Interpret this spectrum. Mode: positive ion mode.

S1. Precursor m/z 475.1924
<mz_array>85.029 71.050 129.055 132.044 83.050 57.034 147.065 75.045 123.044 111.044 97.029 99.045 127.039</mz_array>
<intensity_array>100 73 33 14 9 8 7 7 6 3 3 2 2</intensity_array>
<label>"C4H5O2+" "C4H7O+" "C6H9O3+" "C8H6NO+" "C5H7O+" "C3H5O+" "C6H11O4+" "C3H7O2+" "C7H7O2+" "C6H7O2+" "C5H5O2+" "C5H7O2+" "C6H7O3+"</label>
Interpretation: {[2-O-(6-Deoxy-alpha-L-mannopyranosyl)-beta-D-glucopyranosyl]oxy}(4-hydroxyphenyl)acetonitrile, C20H27NO11, [M+NH4]+, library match (level 2). SMILES CC1OC(OC2C(OC(C#N)c3ccc(O)cc3)OC(CO)C(O)C2O)C(O)C(O)C1O A positional isomer or stereoisomer could give the same spectrum. Retention time: 1.3 min.

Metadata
Species: Euphorbiaceae
Instrument: Q-Exactive Plus
Preparation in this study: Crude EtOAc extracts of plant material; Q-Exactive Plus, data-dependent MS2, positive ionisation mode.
Material: plant crude extract
Setting: New Caledonia
Extract: ethyl acetate
Method: Q-Exactive Plus, ddMS2, positive mode
Project: New Caledonian Euphorbiaceae part1
Accession: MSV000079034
